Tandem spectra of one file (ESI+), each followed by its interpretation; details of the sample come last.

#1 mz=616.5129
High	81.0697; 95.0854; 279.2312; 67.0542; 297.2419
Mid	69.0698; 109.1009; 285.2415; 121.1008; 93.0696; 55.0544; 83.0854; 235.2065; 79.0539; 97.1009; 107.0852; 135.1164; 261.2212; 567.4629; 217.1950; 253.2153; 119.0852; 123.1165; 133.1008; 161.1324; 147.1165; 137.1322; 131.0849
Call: Composition C35H70NO7+; not identified further. Likely class: Fatty Acyls. RT = 500 s.
Peaks:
297.2419: C18H33O3+
285.2415: C17H33O3+
279.2312: C18H31O2+
261.2212: C18H29O+
253.2153: C16H29O2+
217.1950: C16H25+
161.1324: C12H17+
147.1165: C11H15+
137.1322: C10H17+
135.1164: C10H15+
133.1008: C10H13+
131.0849: C10H11+
123.1165: C9H15+
121.1008: C9H13+
119.0852: C9H11+
109.1009: C8H13+
107.0852: C8H11+
97.1009: C7H13+
95.0854: C7H11+
93.0696: C7H9+
83.0854: C6H11+
81.0697: C6H9+
79.0539: C6H7+
69.0698: C5H9+
67.0542: C5H7+
55.0544: C4H7+

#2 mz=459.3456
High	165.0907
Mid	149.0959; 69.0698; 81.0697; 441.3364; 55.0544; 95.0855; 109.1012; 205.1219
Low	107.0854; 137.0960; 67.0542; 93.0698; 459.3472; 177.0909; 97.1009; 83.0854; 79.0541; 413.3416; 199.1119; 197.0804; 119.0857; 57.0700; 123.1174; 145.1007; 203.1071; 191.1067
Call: Composition C29H47O4+; not identified further. RT = 501 s.
Peaks:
459.3472: precursor
441.3364: C29H45O3+ (loss of H2O)
413.3416: C28H45O2+ (loss of CH2O2)
205.1219: C13H17O2+
203.1071: C13H15O2+
199.1119: C14H15O+
197.0804: C10H13O4+
191.1067: C12H15O2+
177.0909: C11H13O2+
165.0907: C10H13O2+
149.0959: C10H13O+
145.1007: C11H13+
137.0960: C9H13O+
123.1174: C9H15+
119.0857: C9H11+
109.1012: C8H13+
107.0854: C8H11+
97.1009: C7H13+
95.0855: C7H11+
93.0698: C7H9+
83.0854: C6H11+
81.0697: C6H9+
79.0541: C6H7+
69.0698: C5H9+
67.0542: C5H7+
57.0700: C4H9+
55.0544: C4H7+

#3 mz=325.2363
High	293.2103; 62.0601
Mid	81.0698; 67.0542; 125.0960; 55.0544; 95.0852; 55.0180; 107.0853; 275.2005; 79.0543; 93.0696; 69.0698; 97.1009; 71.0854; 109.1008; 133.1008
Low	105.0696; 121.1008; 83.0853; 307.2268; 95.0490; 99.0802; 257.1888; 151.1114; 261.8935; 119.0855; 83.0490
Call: Composition C19H33O4+; not identified further. Another ion of the same compound would help confirm this. RT = 503 s.
Peaks:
307.2268: C19H31O3+ (loss of H2O)
293.2103: C18H29O3+ (loss of CH4O)
275.2005: C18H27O2+ (loss of CH6O2)
257.1888: C18H25O+ (loss of CH8O3)
151.1114: C10H15O+
133.1008: C10H13+
125.0960: C8H13O+
121.1008: C9H13+
119.0855: C9H11+
109.1008: C8H13+
107.0853: C8H11+
105.0696: C8H9+
99.0802: C6H11O+
97.1009: C7H13+
95.0852: C7H11+
95.0490: C6H7O+
93.0696: C7H9+
83.0853: C6H11+
83.0490: C5H7O+
81.0698: C6H9+
79.0543: C6H7+
71.0854: C5H11+
69.0698: C5H9+
67.0542: C5H7+
55.0544: C4H7+
55.0180: C3H3O+

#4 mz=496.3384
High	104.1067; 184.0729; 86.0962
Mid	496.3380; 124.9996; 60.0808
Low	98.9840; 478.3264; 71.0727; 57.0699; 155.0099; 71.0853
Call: Fragments are those of a lysophosphatidylcholine. Mass fits LPC 16:0, C24H50NO7P, as [M+H]+. RT = 504 s.
Peaks:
496.3380: precursor
184.0729: C5H15NO4P+
155.0099: C3H8O5P+
124.9996: C2H6O4P+
104.1067: C5H14NO+
98.9840: H4O4P+
86.0962: C5H12N+
71.0853: C5H11+
60.0808: C3H10N+
57.0699: C4H9+

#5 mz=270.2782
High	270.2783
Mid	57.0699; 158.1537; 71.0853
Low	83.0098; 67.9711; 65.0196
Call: Likely formula C17H35NO ([M+H]+, ion C17H36NO+). RT = 507 s.
Ranked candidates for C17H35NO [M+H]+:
N,N-bis(2-ethylhexyl)formamide, CCCCC(CC)CN(C=O)CC(CC)CCCC 28%
N,N-dioctylformamide, CCCCCCCCN(C=O)CCCCCCCC 6%
N-octylnonanamide, CCCCCCCCNC(=O)CCCCCCCC 4%
other 62%
Peaks:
270.2783: precursor
158.1537: C9H20NO+
71.0853: C5H11+
57.0699: C4H9+

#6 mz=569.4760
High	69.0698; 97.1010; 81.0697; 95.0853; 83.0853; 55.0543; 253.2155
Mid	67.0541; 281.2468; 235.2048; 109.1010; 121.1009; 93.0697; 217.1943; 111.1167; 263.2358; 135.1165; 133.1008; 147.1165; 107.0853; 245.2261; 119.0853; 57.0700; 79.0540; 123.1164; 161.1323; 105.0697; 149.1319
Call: Tentative composition C34H65O6+. RT = 508 s.
Peaks:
281.2468: C18H33O2+
263.2358: C18H31O+
253.2155: C16H29O2+
245.2261: C18H29+
235.2048: C16H27O+
217.1943: C16H25+
161.1323: C12H17+
149.1319: C11H17+
147.1165: C11H15+
135.1165: C10H15+
133.1008: C10H13+
123.1164: C9H15+
121.1009: C9H13+
119.0853: C9H11+
111.1167: C8H15+
109.1010: C8H13+
107.0853: C8H11+
105.0697: C8H9+
97.1010: C7H13+
95.0853: C7H11+
93.0697: C7H9+
83.0853: C6H11+
81.0697: C6H9+
79.0540: C6H7+
69.0698: C5H9+
67.0541: C5H7+
57.0700: C4H9+
55.0543: C4H7+

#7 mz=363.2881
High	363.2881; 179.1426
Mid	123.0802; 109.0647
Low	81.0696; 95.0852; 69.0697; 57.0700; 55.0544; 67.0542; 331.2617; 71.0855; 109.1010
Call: Composition C23H39O3+; not identified further. Likely class: Fatty Acyls. RT = 508 s.
Peaks:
363.2881: precursor
331.2617: C22H35O2+ (loss of CH4O)
179.1426: C12H19O+
123.0802: C8H11O+
109.1010: C8H13+
109.0647: C7H9O+
95.0852: C7H11+
81.0696: C6H9+
71.0855: C5H11+
69.0697: C5H9+
67.0542: C5H7+
57.0700: C4H9+
55.0544: C4H7+

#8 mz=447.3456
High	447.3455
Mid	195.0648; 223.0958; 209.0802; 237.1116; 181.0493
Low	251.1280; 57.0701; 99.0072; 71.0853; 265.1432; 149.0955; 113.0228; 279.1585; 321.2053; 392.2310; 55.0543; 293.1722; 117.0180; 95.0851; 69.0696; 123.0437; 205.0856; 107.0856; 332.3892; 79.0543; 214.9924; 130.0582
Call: Composition C28H47O4+; not identified further. RT = 510 s.
Peaks:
447.3455: precursor
321.2053: C19H29O4+
279.1585: C16H23O4+
265.1432: C15H21O4+
251.1280: C14H19O4+
237.1116: C13H17O4+
223.0958: C12H15O4+
209.0802: C11H13O4+
205.0856: C12H13O3+
195.0648: C10H11O4+
181.0493: C9H9O4+
149.0955: C10H13O+
123.0437: C7H7O2+
117.0180: C4H5O4+
113.0228: C5H5O3+
107.0856: C8H11+
99.0072: C4H3O3+
95.0851: C7H11+
79.0543: C6H7+
71.0853: C5H11+
69.0696: C5H9+
57.0701: C4H9+
55.0543: C4H7+

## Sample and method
Organism: Mus musculus
Acquired on: Q Exactive
Preparation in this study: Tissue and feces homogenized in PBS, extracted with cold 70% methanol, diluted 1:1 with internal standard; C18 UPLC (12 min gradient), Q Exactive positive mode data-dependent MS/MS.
Material: feces
Genotype: wild type
Extract: 70% methanol
Project: BAAT knockout mouse metabolome
MassIVE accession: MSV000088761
